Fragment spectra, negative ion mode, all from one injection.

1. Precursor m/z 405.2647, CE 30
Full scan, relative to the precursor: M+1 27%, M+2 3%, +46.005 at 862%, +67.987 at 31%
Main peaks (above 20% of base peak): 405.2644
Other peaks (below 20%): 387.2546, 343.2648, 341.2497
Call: Composition C24H37O5-; not identified further. Likely class: Steroids and steroid derivatives. Observed at 636 s.
Annotated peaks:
  m/z 341.2497 C23H33O2- (CH2O2 + H2O lost)
  m/z 343.2648 C23H35O2- (CH2O3 lost)
  m/z 387.2546 C24H35O4- (H2O lost)
  m/z 405.2644 precursor

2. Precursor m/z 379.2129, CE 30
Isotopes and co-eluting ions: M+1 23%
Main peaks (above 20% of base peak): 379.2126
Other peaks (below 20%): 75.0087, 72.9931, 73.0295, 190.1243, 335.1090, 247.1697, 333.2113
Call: Composition C21H31O6-; not identified further. Observed at 639 s.
Annotated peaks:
  m/z 72.9931 C2HO3-
  m/z 73.0295 C3H5O2-
  m/z 75.0087 C2H3O3-
  m/z 247.1697 C16H23O2-
  m/z 379.2126 precursor
Possible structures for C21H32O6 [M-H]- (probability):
  CC12CCC(O)CC1CCC1C2C(=O)CC2(C)C1CCC2(O)C(O)C(=O)O (0.36)
  something else (0.64)

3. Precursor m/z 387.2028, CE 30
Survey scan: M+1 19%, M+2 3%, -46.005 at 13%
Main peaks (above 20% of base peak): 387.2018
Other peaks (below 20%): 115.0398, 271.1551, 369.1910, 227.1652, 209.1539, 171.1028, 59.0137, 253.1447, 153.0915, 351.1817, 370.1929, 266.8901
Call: Composition C19H31O8-; not identified further. Observed at 641 s.
Annotated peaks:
  m/z 59.0137 C2H3O2-
  m/z 115.0398 C5H7O3-
  m/z 153.0915 C9H13O2-
  m/z 171.1028 C9H15O3-
  m/z 209.1539 C13H21O2-
  m/z 227.1652 C13H23O3-
  m/z 253.1447 C14H21O4-
  m/z 271.1551 C14H23O5-
  m/z 351.1817 C19H27O6- (2 H2O lost)
  m/z 369.1910 C19H29O7- (H2O lost)
  m/z 387.2018 precursor

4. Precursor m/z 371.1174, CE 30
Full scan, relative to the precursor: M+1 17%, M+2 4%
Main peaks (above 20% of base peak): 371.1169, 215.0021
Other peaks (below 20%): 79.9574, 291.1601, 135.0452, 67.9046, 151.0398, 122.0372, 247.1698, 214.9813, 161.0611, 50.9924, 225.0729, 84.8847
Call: Composition C17H23O7S-; not identified further. Observed at 643 s.
Annotated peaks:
  m/z 135.0452 C8H7O2-
  m/z 151.0398 C8H7O3-
  m/z 215.0021 C8H7O5S-
  m/z 247.1698 C16H23O2-
  m/z 291.1601 C17H23O4- (SO3 lost)
  m/z 371.1169 precursor

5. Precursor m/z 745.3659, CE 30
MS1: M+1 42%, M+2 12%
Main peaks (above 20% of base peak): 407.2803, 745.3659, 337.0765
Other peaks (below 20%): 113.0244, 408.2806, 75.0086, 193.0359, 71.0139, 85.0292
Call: Composition C36H57O16-; not identified further. Observed at 643 s.
Annotated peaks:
  m/z 75.0086 C2H3O3-
  m/z 113.0244 C5H5O3-
  m/z 337.0765 C12H17O11-
  m/z 407.2803 C24H39O5-
  m/z 408.2806 C31H36-•
  m/z 745.3659 precursor

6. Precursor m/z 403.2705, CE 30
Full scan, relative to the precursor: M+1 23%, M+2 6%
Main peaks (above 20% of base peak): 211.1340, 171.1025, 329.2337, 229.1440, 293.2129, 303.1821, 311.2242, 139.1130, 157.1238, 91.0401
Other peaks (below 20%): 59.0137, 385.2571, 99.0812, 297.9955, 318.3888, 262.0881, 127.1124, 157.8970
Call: No confident match or formula. Observed at 651 s.

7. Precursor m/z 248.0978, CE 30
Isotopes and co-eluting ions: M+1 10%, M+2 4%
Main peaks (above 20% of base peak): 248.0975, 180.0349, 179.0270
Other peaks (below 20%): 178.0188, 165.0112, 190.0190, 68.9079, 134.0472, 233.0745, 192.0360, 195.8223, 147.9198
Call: Likely formula C11H15N5S ([M-H]-, ion C11H14N5S-). Observed at 653 s.
Annotated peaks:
  m/z 134.0472 C5H4N5-
  m/z 165.0112 C5H3N5S-•
  m/z 178.0188 C6H4N5S- (C5H10 lost)
  m/z 179.0270 C6H5N5S-•
  m/z 180.0349 C6H6N5S- (C5H8 lost)
  m/z 190.0190 C7H4N5S- (C4H10 lost)
  m/z 248.0975 precursor
Possible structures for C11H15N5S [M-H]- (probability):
  N-(3-methylbut-2-enyl)-2-methylsulfanyl-7H-purin-6-amine, CSc1nc(NCC=C(C)C)c2[nH]cnc2n1 (0.43)
  N-(3-methylbut-2-enyl)-8-methylsulfanyl-7H-purin-6-amine, CSc1nc2ncnc(NCC=C(C)C)c2[nH]1 (0.09)
  something else (0.48)

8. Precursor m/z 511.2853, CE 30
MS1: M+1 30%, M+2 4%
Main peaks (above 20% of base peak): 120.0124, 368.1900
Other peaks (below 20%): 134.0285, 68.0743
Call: Formula C26H44N2O6S ([M-H]-), rings plus double bonds: 6. No structure assigned. Observed at 656 s.
Annotated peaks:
  m/z 120.0124 C3H6NO2S-
  m/z 134.0285 C4H8NO2S-
  m/z 368.1900 C19H30NO4S-

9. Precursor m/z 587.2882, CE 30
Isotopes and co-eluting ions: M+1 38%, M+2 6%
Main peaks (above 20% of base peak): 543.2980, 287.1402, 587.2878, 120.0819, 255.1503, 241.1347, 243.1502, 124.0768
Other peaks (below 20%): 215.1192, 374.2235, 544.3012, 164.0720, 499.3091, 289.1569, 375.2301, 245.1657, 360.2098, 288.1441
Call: Likely formula C33H40N4O6 ([M-H]-, ion C33H39N4O6-). Observed at 657 s.
Annotated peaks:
  m/z 120.0819 C8H10N-
  m/z 124.0768 C7H10NO-
  m/z 164.0720 C9H10NO2-
  m/z 215.1192 C13H15N2O-
  m/z 241.1347 C15H17N2O-
  m/z 243.1502 C15H19N2O-
  m/z 245.1657 C15H21N2O-
  m/z 255.1503 C16H19N2O-
  m/z 287.1402 C16H19N2O3-
  m/z 289.1569 C16H21N2O3-
  m/z 374.2235 C24H28N3O-
  m/z 375.2301 C21H31N2O4-
  m/z 499.3091 C31H39N4O2- (C2O4 lost)
  m/z 543.2980 C32H39N4O4- (CO2 lost)
  m/z 587.2878 precursor
Possible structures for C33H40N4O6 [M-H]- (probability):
  CCC1=C(C)C(C=c2[nH]c(=Cc3[nH]c(CC4NC(=O)C(C)=C4CC)c(C)c3CCC(=O)O)c(CCC(=O)O)c2C)=NC1=O (0.26)
  C=CC1=C(C)C(=O)NC1Cc1[nH]c(Cc2[nH]c3c(c2C)C(=O)CC3=C2NC(C(=O)O)C(C)C2CCC(=O)O)c(CC)c1C (0.07)
  CCC1=C(C)C(=O)NC1=Cc1[nH]c(Cc2[nH]c(C=C3NC(=O)C(C)=C3CC)c(CCC(=O)O)c2C)c(C)c1CCC(=O)O (0.04)
  something else (0.63)

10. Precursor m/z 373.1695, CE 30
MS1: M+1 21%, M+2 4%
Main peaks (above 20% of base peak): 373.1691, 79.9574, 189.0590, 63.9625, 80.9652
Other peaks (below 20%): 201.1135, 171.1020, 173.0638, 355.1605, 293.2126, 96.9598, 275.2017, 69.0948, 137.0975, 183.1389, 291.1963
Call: Likely formula C18H30O6S ([M-H]-, ion C18H29O6S-). Observed at 658 s.
Annotated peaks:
  m/z 80.9652 HO3S-
  m/z 96.9598 HO4S-
  m/z 137.0975 C9H13O-
  m/z 171.1020 C9H15O3-
  m/z 173.0638 C8H13O2S-
  m/z 189.0590 C8H13O3S-
  m/z 201.1135 C10H17O4-
  m/z 275.2017 C18H27O2- (H2O4S lost)
  m/z 293.2126 C18H29O3- (SO3 lost)
  m/z 373.1691 precursor

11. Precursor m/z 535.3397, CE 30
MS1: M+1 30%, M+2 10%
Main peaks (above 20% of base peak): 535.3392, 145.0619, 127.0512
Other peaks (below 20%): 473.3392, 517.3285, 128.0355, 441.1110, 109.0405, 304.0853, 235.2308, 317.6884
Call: Level 3: C29H48N2O7 | [M-H]- | Gln-CA or isomer | CC(CCC(=O)NC(CCC(N)=O)C(=O)O)C1CCC2C3C(O)CC4CC(O)CCC4(C)C3CC(O)C12C Alternative with the same formula: Gln-aMCA (CC(CCC(=O)NC(CCC(N)=O)C(=O)O)C1CCC2C3C(O)C(O)C4CC(O)CCC4(C)C3CCC12C). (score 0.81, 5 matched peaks). Observed at 659 s.
Annotated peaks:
  m/z 109.0405 C5H5N2O-
  m/z 127.0512 C5H7N2O2-
  m/z 128.0355 C5H6NO3-
  m/z 145.0619 C5H9N2O3-
  m/z 473.3392 C28H45N2O4- (CH2O3 lost)
  m/z 517.3285 C29H45N2O6- (H2O lost)
  m/z 535.3392 precursor

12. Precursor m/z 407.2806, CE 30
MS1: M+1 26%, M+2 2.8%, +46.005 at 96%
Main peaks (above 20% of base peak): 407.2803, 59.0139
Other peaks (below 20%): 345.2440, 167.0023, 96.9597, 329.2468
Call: Composition C24H39O5-; not identified further. Observed at 662 s.
Annotated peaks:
  m/z 59.0139 C2H3O2-
  m/z 345.2440 C22H33O3- (C2H6O2 lost)
  m/z 407.2803 precursor

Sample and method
Acquired on: Thermo Scientific Q Exactive Plus
